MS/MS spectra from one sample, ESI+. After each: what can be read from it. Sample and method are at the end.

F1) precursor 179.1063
57.0346,139 C3H5O+
88.0223,120
105.0705,251 C8H9+ (loss of C3H6O2)
109.0658,182 C7H9O+ (loss of C4H6O)
119.0495,44 C8H7O+ (loss of C3H8O)
133.0647,999 C9H9O+ (loss of C2H6O)
137.0966,156 C9H13O+ (loss of C2H2O)
151.0749,479
161.0965,432 C11H13O+ (loss of H2O)
C11H15O2+; most likely C11H14O2 as [M+H]+. No structure assigned. Elutes at 11.2 min. Energy setting: 30.

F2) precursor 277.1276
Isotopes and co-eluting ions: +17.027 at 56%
133.0500,64 C5H9O4+
157.0495,999 C7H9O4+
235.1692,61
Level 2: Triethyl citrate | C12H20O7 | [M+H]+ | CCOC(=O)CC(O)(CC(=O)OCC)C(=O)OCC. Class: Carboxylic acids and derivatives. Elutes at 10.8 min. Energy setting: 30.

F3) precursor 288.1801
91.0551,53 C7H7+
95.0493,70 C6H7O+
97.0653,62 C6H9O+
107.0501,206 C7H7O+
111.0443,68 C6H7O2+
113.0602,64 C6H9O2+
119.0863,999 C9H11+
123.1179,65 C9H15+
125.0966,64 C8H13O+
135.0799,366
137.0963,60 C9H13O+
149.0974,62 C10H13O+
177.0684,70
178.0716,60 C6H12NO5+
179.1083,77 C11H15O2+
183.1754,90 C12H23O+
202.1490,62
236.7402,53
275.0582,102
Ion formula C14H26NO5+; adduct and structure open. Elutes at 11.2 min. Energy setting: 30.

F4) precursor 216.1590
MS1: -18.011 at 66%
57.0709,52 C4H9+
69.0706,58 C5H9+
74.0970,50 C4H12N+
81.0706,60 C6H9+
83.0861,49 C6H11+
97.0653,50 C6H9O+
111.0809,49 C7H11O+
135.1175,205 C10H15+ (loss of CH7NO3)
142.9956,55
152.1441,161 C10H18N+ (loss of CH2O2 + H2O)
153.1282,160 C10H17O+ (loss of CH5NO2)
170.1534,135
171.1490,130
180.1382,146 C11H18NO+ (loss of 2 H2O)
181.1212,65
198.1502,999 C11H20NO2+ (loss of H2O)
199.1514,64
202.9637,42
C11H22NO3+; most likely C11H21NO3 as [M+H]+. No structure assigned. Elutes at 10.7 min. Energy setting: 30.
Candidates for C11H21NO3 [M+H]+, with the chance of each: 11-amino-11-oxoundecanoic acid, NC(=O)CCCCCCCCCC(=O)O (in silico) (19%); 11-amino-2-oxoundecanoic acid, NCCCCCCCCCC(=O)C(=O)O (3%); something else (78%)

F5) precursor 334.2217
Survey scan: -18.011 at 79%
72.9632,275
81.0707,356 C6H9+
88.0770,442
95.0853,499 C7H11+
97.0654,999 C6H9O+
99.0443,394 C5H7O2+
101.0602,332 C5H9O2+
106.0757,308
111.0809,329 C7H11O+
113.0602,622 C6H9O2+
115.0764,414 C6H11O2+
169.0869,527 C9H13O3+
238.9353,312
Ion formula C16H32NO6+; adduct and structure open. Elutes at 10.6 min. Energy setting: 30.

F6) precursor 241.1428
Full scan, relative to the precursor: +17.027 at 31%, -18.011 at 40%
58.0659,359
67.0551,225 C5H7+
69.0706,293 C5H9+
81.0707,527 C6H9+
83.0502,278 C5H7O+
93.0707,263 C7H9+
95.0862,498 C7H11+
97.0653,225 C6H9O+
107.0858,452 C8H11+
111.0445,999 C6H7O2+
113.0602,372 C6H9O2+
121.1010,445 C9H13+
123.1179,298 C9H15+
135.1175,356 C10H15+
149.1336,230 C11H17+ (loss of C2H4O4)
159.1175,328 C12H15+ (loss of CH6O4)
163.1128,365 C11H15O+ (loss of C2H6O3)
167.1436,484 C11H19O+ (loss of C2H2O3)
177.1265,320
195.1369,742
205.1228,241 C13H17O2+ (loss of 2 H2O)
223.1329,233 C13H19O3+ (loss of H2O)
Ion formula C13H21O4+; adduct and structure open. Elutes at 11.4 min. Energy setting: 30.

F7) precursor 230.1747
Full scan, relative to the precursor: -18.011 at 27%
58.0659,55 C3H8N+
69.0706,81 C5H9+
81.0707,77 C6H9+
83.0861,57 C6H11+
88.0762,100 C4H10NO+
95.0862,88 C7H11+
97.0653,63 C6H9O+
107.0869,57 C8H11+
111.0809,66 C7H11O+
121.1023,108 C9H13+
135.1175,353 C10H15+ (loss of C2H9NO3)
152.1443,114 C10H18N+ (loss of C2H6O3)
153.1278,316 C10H17O+ (loss of C2H7NO2)
158.0285,88
163.1128,93 C11H15O+ (loss of CH9NO2)
170.1534,97
180.1381,77 C11H18NO+ (loss of CH6O2)
195.1375,77
197.0176,56
198.1499,999 C11H20NO2+ (loss of CH4O)
199.1514,54
212.1646,89 C12H22NO2+ (loss of H2O)
C12H24NO3+; most likely C12H23NO3 as [M+H]+. No structure assigned. Likely class: Fatty Acyls. Elutes at 10.8 min. Energy setting: 30.

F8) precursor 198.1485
67.0553,78 C5H7+
69.0708,343 C5H9+
73.0402,173
74.0972,350 C4H12N+
81.0708,142 C6H9+
83.0862,113 C6H11+
93.0710,142 C7H9+
95.0863,157 C7H11+
97.0654,224 C6H9O+
100.0760,207 C5H10NO+ (loss of C6H10O)
107.0860,157 C8H11+ (loss of C3H9NO2)
109.1015,168 C8H13+ (loss of C3H7NO2)
111.1177,142 C8H15+ (loss of C3H5NO2)
114.0913,79 C6H12NO+ (loss of C5H8O)
121.1012,81 C9H13+ (loss of C2H7NO2)
135.1175,888 C10H15+ (loss of CH5NO2)
152.1444,603 C10H18N+ (loss of CH2O2)
153.1280,469 C10H17O+ (loss of CH3NO)
163.1111,92
170.1538,246 C10H20NO+ (loss of CO)
180.1378,166
198.1503,999 C11H20NO2+ precursor
Ion formula C11H20NO2+; adduct and structure open. Elutes at 10.8 min. Energy setting: 30.

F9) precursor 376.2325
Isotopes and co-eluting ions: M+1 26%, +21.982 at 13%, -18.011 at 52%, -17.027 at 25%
64.9128,286
69.8985,933
88.0762,635
95.0862,298 C7H11+
97.0654,794 C6H9O+
99.0443,999 C5H7O2+
101.0602,608 C5H9O2+
109.0657,303 C7H9O+
111.0443,387 C6H7O2+
113.0602,463 C6H9O2+
115.0764,407 C6H11O2+
121.1023,489 C9H13+
123.0803,833 C8H11O+
125.0966,292 C8H13O+
137.0963,424 C9H13O+
139.1112,351
141.0913,435 C8H13O2+
157.0869,392 C8H13O3+
169.0869,706 C9H13O3+
296.3034,299
347.3927,331
353.1373,283
Ion formula C18H34NO7+; adduct and structure open. Elutes at 10.6 min. Energy setting: 30.

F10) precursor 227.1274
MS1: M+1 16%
57.0709,145 C4H9+
81.0706,251 C6H9+
90.9777,176
93.0707,150 C7H9+
95.0866,338 C7H11+
107.0858,258 C8H11+
109.1014,539 C8H13+
111.0809,145 C7H11O+
113.0602,211 C6H9O2+
121.1012,525 C9H13+
123.0804,877 C8H11O+
135.0802,209 C9H11O+ (loss of C3H8O3)
137.1329,999 C10H17+ (loss of C2H2O4)
139.1127,184 C9H15O+ (loss of C3H4O3)
149.0960,352 C10H13O+ (loss of C2H6O3)
163.1128,178 C11H15O+ (loss of CH2O2 + H2O)
167.1067,261 C10H15O2+ (loss of C2H4O2)
169.0869,644 C9H13O3+ (loss of C3H6O)
181.1235,173 C11H17O2+ (loss of CH2O2)
184.1006,229
191.1057,304
197.1643,612
Ion formula C12H19O4+; adduct and structure open. Elutes at 10.6 min. Energy setting: 30.

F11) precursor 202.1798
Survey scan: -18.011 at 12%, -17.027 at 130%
55.0551,70 C4H7+
57.0709,125 C4H9+
69.0708,426 C5H9+
81.0707,164 C6H9+
83.0862,431 C6H11+
85.0652,69 C5H9O+
93.0707,120 C7H9+
95.0862,203 C7H11+
97.0653,146 C6H9O+
99.0807,66 C6H11O+
107.0858,158 C8H11+ (loss of C3H13NO2)
109.1012,198 C8H13+ (loss of C3H11NO2)
111.1176,189 C8H15+ (loss of C3H9NO2)
114.0552,153
121.1010,141 C9H13+ (loss of C2H11NO2)
123.1175,229 C9H15+ (loss of C2H9NO2)
125.0965,90 C8H13O+ (loss of C3H11NO)
139.1112,146
149.1335,999 C11H17+ (loss of 2 H2O + NH3)
167.1434,698 C11H19O+ (loss of H2O + NH3)
184.1697,237 C11H22NO+ (loss of H2O)
202.1789,126 C11H24NO2+ precursor
Ion formula C11H24NO2+; adduct and structure open. Elutes at 11.1 min. Energy setting: 30.

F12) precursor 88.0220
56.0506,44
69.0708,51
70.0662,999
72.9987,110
No confident match or formula. Elutes at 11.2 min. Energy setting: 30.

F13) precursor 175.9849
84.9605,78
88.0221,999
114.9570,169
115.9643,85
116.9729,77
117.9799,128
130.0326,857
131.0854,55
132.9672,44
No annotation. Elutes at 11.3 min. Energy setting: 30.

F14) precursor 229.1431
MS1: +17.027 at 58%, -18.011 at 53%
57.0709,138 C4H9+
67.0551,105 C5H7+
81.0707,180 C6H9+
83.0861,167 C6H11+
88.0762,320
95.0863,727 C7H11+
96.9955,146
97.1016,241 C7H13+
107.0858,169 C8H11+
109.1017,402 C8H13+
111.0809,121 C7H11O+
113.0602,149 C6H9O2+
119.0864,221 C9H11+
123.0816,228 C8H11O+
125.0965,327 C8H13O+
137.0965,370 C9H13O+ (loss of C3H8O3)
147.1177,171 C11H15+ (loss of CH6O4)
155.1075,999 C9H15O2+ (loss of C3H6O2)
165.1269,195
193.1212,124
212.1646,116
229.1447,462 C12H21O4+ precursor
C12H21O4+; most likely C12H20O4 as [M+H]+. No structure assigned. Elutes at 10.5 min. Energy setting: 30.

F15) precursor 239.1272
57.0709,367 C4H9+
58.0659,390
59.0503,920 C3H7O+
68.0600,168
81.0707,223 C6H9+
83.0861,239 C6H11+
89.0605,850 C4H9O2+
95.0862,324 C7H11+
101.0602,155 C5H9O2+
105.0336,979 C7H5O+
107.0858,208 C8H11+
111.0443,240 C6H7O2+
119.0864,257 C9H11+
121.1023,256 C9H13+
123.0803,344 C8H11O+
133.1010,207 C10H13+
161.0966,251 C11H13O+ (loss of C2H6O3)
163.0754,999 C10H11O2+ (loss of C3H8O2)
179.1060,375
181.0865,434 C10H13O3+ (loss of C3H6O)
193.1237,216 C12H17O2+ (loss of CH2O2)
221.1172,178 C13H17O3+ (loss of H2O)
C13H19O4+; most likely C13H18O4 as [M+H]+. No structure assigned. Elutes at 10.2 min. Energy setting: 30.

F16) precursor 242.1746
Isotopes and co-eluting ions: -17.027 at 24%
58.0659,162 C3H8N+
81.0709,250 C6H9+
83.0861,120 C6H11+
93.0707,102 C7H9+
95.0863,343 C7H11+
105.0705,97 C8H9+
107.0858,134 C8H11+
109.1013,109 C8H13+
113.0602,93 C6H9O2+
119.0864,106 C9H11+
121.1010,167 C9H13+
123.0803,165 C8H11O+
135.1175,170 C10H15+
137.1329,177 C10H17+
161.1335,999 C12H17+ (loss of CH7NO3)
171.1174,206 C13H15+ (loss of H9NO3)
179.1427,779
183.9112,101
189.1265,442
207.1383,558 C13H19O2+ (loss of H2O + NH3)
225.1473,344
242.1730,150
Ion formula C13H24NO3+; adduct and structure open. Elutes at 10.6 min. Energy setting: 30.

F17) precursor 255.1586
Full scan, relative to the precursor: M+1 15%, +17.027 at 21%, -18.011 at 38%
57.0709,227 C4H9+
67.0551,137 C5H7+
69.0706,137 C5H9+
81.0706,374 C6H9+
83.0861,157 C6H11+
95.0862,260 C7H11+
97.0653,150 C6H9O+
107.0858,252 C8H11+
109.1013,196 C8H13+
111.0443,676 C6H7O2+
123.1178,169 C9H15+
135.1175,215 C10H15+
149.1329,453 C11H17+
159.1175,149 C12H15+ (loss of C2H8O4)
161.0964,999 C11H13O+ (loss of C3H10O3)
167.1435,977 C11H19O+ (loss of C3H4O3)
177.1288,296 C12H17O+ (loss of C2H6O3)
179.1060,199
195.1375,496
205.1227,164 C13H17O2+ (loss of CH6O2)
223.1329,280 C13H19O3+ (loss of CH4O)
241.1433,167
Ion formula C14H23O4+; adduct and structure open. Elutes at 11.4 min. Energy setting: 30.

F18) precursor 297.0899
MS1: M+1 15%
76.0225,88 C2H6NS+
91.0550,450 C7H7+
120.0810,925 C8H10N+
122.0276,505 C3H8NO2S+
148.0768,862 C9H10NO+
149.0801,46
161.0383,397
176.0713,999 C10H10NO2+
179.0488,117 C5H11N2O3S+
279.0780,56
C13H17N2O4S+; most likely C13H16N2O4S as [M+H]+. No structure assigned. Likely class: Carboxylic acids and derivatives. Elutes at 10.9 min. Energy setting: 30.
Candidates for C13H16N2O4S [M+H]+, with the chance of each: O=C(Cc1ccccc1)NCC(=O)NC(CS)C(=O)O (in silico) (22%); something else (78%)

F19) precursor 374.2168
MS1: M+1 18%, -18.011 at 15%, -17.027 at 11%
57.0710,261 C4H9+
58.0660,932
88.0762,102
97.0653,128 C6H9O+
98.9845,137
101.0602,58 C5H9O2+
104.8522,54
109.0657,225 C7H9O+
111.0454,55 C6H7O2+
113.0604,287 C6H9O2+
118.0092,50
123.0816,93 C8H11O+
123.8506,52
140.1438,999
141.1470,76
169.0867,951 C9H13O3+
172.1603,66
176.9902,86
191.1433,93 C13H19O+
251.1662,76 C15H23O3+
279.1620,116
Ion formula C18H32NO7+; adduct and structure open. Elutes at 10.2 min. Energy setting: 30.

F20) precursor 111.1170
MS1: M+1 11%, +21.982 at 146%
55.0552,272 C4H7+ (loss of C4H8)
69.0707,999 C5H9+ (loss of C3H6)
83.0861,71 C6H11+ (loss of C2H4)
Ion formula C8H15+; adduct and structure open. Elutes at 10.3 min. Energy setting: 30.

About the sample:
Sample origin: Homo sapiens
Instrument: Agilent 6545 QTOF
Preparation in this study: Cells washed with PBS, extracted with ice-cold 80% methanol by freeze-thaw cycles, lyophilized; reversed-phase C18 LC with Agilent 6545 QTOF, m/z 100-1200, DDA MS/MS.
Material: breast cancer cells
Genotype: KDM2B knockdown (shKDM2B)
Extract: 80% methanol
Strain: MDA-MB-231
Sample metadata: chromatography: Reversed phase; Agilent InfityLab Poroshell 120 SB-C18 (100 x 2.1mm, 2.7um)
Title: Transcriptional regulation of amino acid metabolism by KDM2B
